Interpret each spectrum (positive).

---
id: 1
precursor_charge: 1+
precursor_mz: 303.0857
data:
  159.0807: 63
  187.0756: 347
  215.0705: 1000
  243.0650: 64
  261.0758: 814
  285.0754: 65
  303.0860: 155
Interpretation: Likely formula C16H14O6 ([M+H]+, ion C16H15O6+). Retention time: 3.0 min.
Peaks: 159.0807 = C11H11O+; 187.0756 = C12H11O2+; 215.0705 = C13H11O3+ loss of C3H4O3; 243.0650 = C14H11O4+ loss of C2H4O2; 261.0758 = C14H13O5+ loss of C2H2O; 285.0754 = C16H13O5+ loss of H2O; 303.0860 = C16H15O6+ precursor

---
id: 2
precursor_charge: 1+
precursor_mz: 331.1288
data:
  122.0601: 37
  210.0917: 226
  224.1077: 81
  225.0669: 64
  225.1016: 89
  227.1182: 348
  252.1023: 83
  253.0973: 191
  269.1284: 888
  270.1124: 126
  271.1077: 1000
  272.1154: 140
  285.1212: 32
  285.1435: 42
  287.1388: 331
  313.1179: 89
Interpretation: Likely formula C17H18N2O5 ([M+H]+, ion C17H19N2O5+). Retention time: 3.0 min.
Peaks: 210.0917 = C14H12NO+; 224.1077 = C15H14NO+; 225.0669 = C13H9N2O2+; 225.1016 = C14H13N2O+; 227.1182 = C14H15N2O+; 252.1023 = C16H14NO2+ loss of CH5NO3; 253.0973 = C15H13N2O2+ loss of C2H6O3; 269.1284 = C16H17N2O2+ loss of CH2O3; 270.1124 = C16H16NO3+ loss of CH3NO2; 271.1077 = C15H15N2O3+ loss of C2H4O2; 272.1154 = C15H16N2O3+•; 287.1388 = C16H19N2O3+ loss of CO2; 313.1179 = C17H17N2O4+ loss of H2O

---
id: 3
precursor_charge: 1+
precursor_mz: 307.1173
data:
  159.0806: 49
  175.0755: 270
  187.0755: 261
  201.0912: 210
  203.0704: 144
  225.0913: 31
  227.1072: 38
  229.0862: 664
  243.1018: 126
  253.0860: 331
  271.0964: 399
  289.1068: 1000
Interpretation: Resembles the [M+H]+ spectrum of Lactucin (C=C1C(=O)OC2C3C(CO)=CC(=O)C3=C(C)CC(O)C12, m/z 277.1071); the precursor differs by +CH2O. So [M+H]+ of C16H18O6. The formula is firmer than the structure. Retention time: 3.0 min.
Peaks: 159.0806 = C11H11O+; 175.0755 = C11H11O2+; 187.0755 = C12H11O2+; 201.0912 = C13H13O2+; 225.0913 = C15H13O2+ loss of CH6O4; 227.1072 = C15H15O2+ loss of CH4O4; 229.0862 = C14H13O3+ loss of C2H6O3; 243.1018 = C15H15O3+ loss of CH2O2 + H2O; 253.0860 = C16H13O3+ loss of 3 H2O; 271.0964 = C16H15O4+ loss of 2 H2O; 289.1068 = C16H17O5+ loss of H2O

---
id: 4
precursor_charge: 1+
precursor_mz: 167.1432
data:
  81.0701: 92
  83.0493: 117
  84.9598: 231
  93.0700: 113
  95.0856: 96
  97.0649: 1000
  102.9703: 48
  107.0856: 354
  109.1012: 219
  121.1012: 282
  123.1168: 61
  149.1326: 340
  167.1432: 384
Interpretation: Ion formula C11H19O+; adduct and structure open. Retention time: 3.0 min.
Peaks: 81.0701 = C6H9+ loss of C5H10O; 83.0493 = C5H7O+ loss of C6H12; 93.0700 = C7H9+ loss of C4H10O; 95.0856 = C7H11+ loss of C4H8O; 97.0649 = C6H9O+ loss of C5H10; 107.0856 = C8H11+ loss of C3H8O; 109.1012 = C8H13+ loss of C3H6O; 121.1012 = C9H13+ loss of C2H6O; 123.1168 = C9H15+ loss of C2H4O; 149.1326 = C11H17+ loss of H2O; 167.1432 = C11H19O+ precursor

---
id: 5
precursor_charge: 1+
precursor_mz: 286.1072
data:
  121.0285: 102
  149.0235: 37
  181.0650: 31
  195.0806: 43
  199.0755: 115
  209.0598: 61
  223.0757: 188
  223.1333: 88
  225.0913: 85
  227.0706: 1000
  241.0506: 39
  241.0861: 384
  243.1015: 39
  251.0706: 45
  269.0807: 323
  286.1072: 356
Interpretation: Ion formula C16H16NO4+; adduct and structure open. Retention time: 3.1 min.
Peaks: 121.0285 = C7H5O2+; 195.0806 = C14H11O+ loss of C2H5NO3; 199.0755 = C13H11O2+ loss of C3H5NO2; 209.0598 = C14H9O2+ loss of C2H7NO2; 223.0757 = C15H11O2+ loss of CH5NO2; 225.0913 = C15H13O2+ loss of CH3NO2; 227.0706 = C14H11O3+ loss of C2H5NO; 241.0861 = C15H13O3+ loss of CH3NO; 251.0706 = C16H11O3+ loss of H2O + NH3; 269.0807 = C16H13O4+ loss of NH3; 286.1072 = C16H16NO4+ precursor

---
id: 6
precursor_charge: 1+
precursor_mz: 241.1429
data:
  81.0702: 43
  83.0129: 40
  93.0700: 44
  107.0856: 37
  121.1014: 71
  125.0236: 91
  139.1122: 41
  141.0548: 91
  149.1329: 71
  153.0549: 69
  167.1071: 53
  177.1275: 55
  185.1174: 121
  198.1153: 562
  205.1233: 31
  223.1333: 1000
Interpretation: Likely formula C13H20O4 ([M+H]+, ion C13H21O4+). Retention time: 3.1 min.
Peaks: 81.0702 = C6H9+; 93.0700 = C7H9+; 121.1014 = C9H13+; 125.0236 = C6H5O3+; 139.1122 = C9H15O+; 141.0548 = C7H9O3+; 149.1329 = C11H17+ loss of C2H4O4; 153.0549 = C8H9O3+ loss of C5H12O; 167.1071 = C10H15O2+ loss of C3H6O2; 177.1275 = C12H17O+ loss of CH2O2 + H2O; 185.1174 = C10H17O3+ loss of C3H4O; 223.1333 = C13H19O3+ loss of H2O

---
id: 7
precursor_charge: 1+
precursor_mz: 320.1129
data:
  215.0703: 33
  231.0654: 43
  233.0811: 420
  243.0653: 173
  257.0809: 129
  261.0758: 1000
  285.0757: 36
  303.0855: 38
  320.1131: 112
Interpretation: Ion formula C16H18NO6+; adduct and structure open. Retention time: 3.1 min.
Peaks: 231.0654 = C13H11O4+ loss of C3H7NO2; 233.0811 = C13H13O4+ loss of C3H5NO2; 243.0653 = C14H11O4+ loss of C2H7NO2; 257.0809 = C15H13O4+ loss of CH5NO2; 261.0758 = C14H13O5+ loss of C2H5NO; 320.1131 = C16H18NO6+ precursor

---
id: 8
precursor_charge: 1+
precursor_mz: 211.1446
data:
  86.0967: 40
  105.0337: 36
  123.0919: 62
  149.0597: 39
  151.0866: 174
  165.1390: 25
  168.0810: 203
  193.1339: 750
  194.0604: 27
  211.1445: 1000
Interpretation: Likely formula C11H18N2O2 ([M+H]+, ion C11H19N2O2+). Retention time: 3.1 min.
Peaks: 86.0967 = C5H12N+; 105.0337 = C7H5O+; 123.0919 = C7H11N2+ loss of C4H8O2; 151.0866 = C8H11N2O+ loss of C3H8O; 193.1339 = C11H17N2O+ loss of H2O; 211.1445 = C11H19N2O2+ precursor
Candidates for C11H18N2O2 [M+H]+, with the chance of each: Cyclo(proline-leucine), CC(C)CC1NC(=O)C2CCCN2C1=O, p=0.48; CC(C)Cc1ncc(C(C)(C)O)[nH]c1=O, p=0.09; 3-(2-methylpropylidene)-6-propan-2-ylpiperazine-2,5-dione, CC(C)C=C1NC(=O)C(C(C)C)NC1=O, p=0.05; not listed, p=0.38

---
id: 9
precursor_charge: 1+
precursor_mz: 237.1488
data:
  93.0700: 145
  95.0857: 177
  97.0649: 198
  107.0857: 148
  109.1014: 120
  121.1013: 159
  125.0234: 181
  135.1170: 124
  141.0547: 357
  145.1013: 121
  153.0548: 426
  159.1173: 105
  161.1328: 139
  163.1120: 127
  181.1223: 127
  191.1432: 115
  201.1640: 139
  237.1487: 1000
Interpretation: Ion formula C14H21O3+; adduct and structure open. Retention time: 3.2 min.
Peaks: 93.0700 = C7H9+; 95.0857 = C7H11+; 97.0649 = C6H9O+; 107.0857 = C8H11+; 109.1014 = C8H13+; 121.1013 = C9H13+; 125.0234 = C6H5O3+; 135.1170 = C10H15+; 141.0547 = C7H9O3+ loss of C7H12; 145.1013 = C11H13+ loss of C3H8O3; 153.0548 = C8H9O3+ loss of C6H12; 159.1173 = C12H15+ loss of C2H6O3; 161.1328 = C12H17+ loss of C2H4O3; 163.1120 = C11H15O+ loss of C3H6O2; 181.1223 = C11H17O2+ loss of C3H4O; 191.1432 = C13H19O+ loss of CH2O2; 237.1487 = C14H21O3+ precursor

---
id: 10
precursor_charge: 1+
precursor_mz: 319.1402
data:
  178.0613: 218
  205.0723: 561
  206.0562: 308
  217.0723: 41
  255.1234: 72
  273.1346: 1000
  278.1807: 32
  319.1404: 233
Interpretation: Likely formula C15H18N4O4 ([M+H]+, ion C15H19N4O4+). Retention time: 3.2 min.
Peaks: 178.0613 = C8H8N3O2+; 205.0723 = C9H9N4O2+; 206.0562 = C9H8N3O3+; 217.0723 = C10H9N4O2+; 255.1234 = C14H15N4O+ loss of CH2O2 + H2O; 273.1346 = C14H17N4O2+ loss of CH2O2; 319.1404 = C15H19N4O4+ precursor
Candidates for C15H18N4O4 [M+H]+, with the chance of each: CCC(C)C(NC(=O)c1ccc2nc(C)[nH]c(=O)c2n1)C(=O)O (in silico), p=0.15; not listed, p=0.85

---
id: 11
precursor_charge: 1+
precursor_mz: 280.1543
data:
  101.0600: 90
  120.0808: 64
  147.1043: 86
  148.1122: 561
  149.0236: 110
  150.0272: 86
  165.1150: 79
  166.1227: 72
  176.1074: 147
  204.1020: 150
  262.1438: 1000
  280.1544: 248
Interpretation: Ion formula C15H22NO4+; adduct and structure open. Class: Benzene and substituted derivatives. Retention time: 3.2 min.
Peaks: 101.0600 = C5H9O2+; 120.0808 = C8H10N+; 148.1122 = C10H14N+; 149.0236 = C8H5O3+; 166.1227 = C10H16NO+; 176.1074 = C11H14NO+; 204.1020 = C12H14NO2+ loss of C3H8O2; 262.1438 = C15H20NO3+ loss of H2O; 280.1544 = C15H22NO4+ precursor

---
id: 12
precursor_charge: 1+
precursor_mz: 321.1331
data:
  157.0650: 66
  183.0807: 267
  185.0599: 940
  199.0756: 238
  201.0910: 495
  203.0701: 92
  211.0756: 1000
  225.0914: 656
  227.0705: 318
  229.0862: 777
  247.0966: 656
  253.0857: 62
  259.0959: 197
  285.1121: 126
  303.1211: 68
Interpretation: Likely formula C17H20O6 ([M+H]+, ion C17H21O6+). Retention time: 3.3 min.
Peaks: 157.0650 = C11H9O+; 183.0807 = C13H11O+; 185.0599 = C12H9O2+; 199.0756 = C13H11O2+; 201.0910 = C13H13O2+; 203.0701 = C12H11O3+; 211.0756 = C14H11O2+; 225.0914 = C15H13O2+ loss of C2H8O4; 227.0705 = C14H11O3+ loss of C3H10O3; 229.0862 = C14H13O3+ loss of C3H8O3; 247.0966 = C14H15O4+ loss of C3H6O2; 253.0857 = C16H13O3+ loss of CH8O3; 259.0959 = C15H15O4+ loss of C2H6O2; 285.1121 = C17H17O4+ loss of 2 H2O; 303.1211 = C17H19O5+ loss of H2O
Candidates for C17H20O6 [M+H]+, with the chance of each: COC(=O)CC1CC2Cc3cccc(O)c3C(=O)C2(O)C(C)O1 (in silico), p=0.12; COC(=O)CC1CC2C(O)c3cccc(O)c3C(=O)C2C(C)O1 (in silico), p=0.09; not listed, p=0.79

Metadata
Species: Amycolatopsis
Mass spectrometer: Q-Exactive
Preparation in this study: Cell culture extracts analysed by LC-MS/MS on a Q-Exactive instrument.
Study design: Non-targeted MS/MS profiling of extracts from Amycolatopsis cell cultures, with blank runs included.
Method: Q-Exactive LC-MS/MS
Material: cell culture extract
Data set: Amycolatopsis Extracts
Keywords: Amycolatopsis, LC-MS/MS, extracts
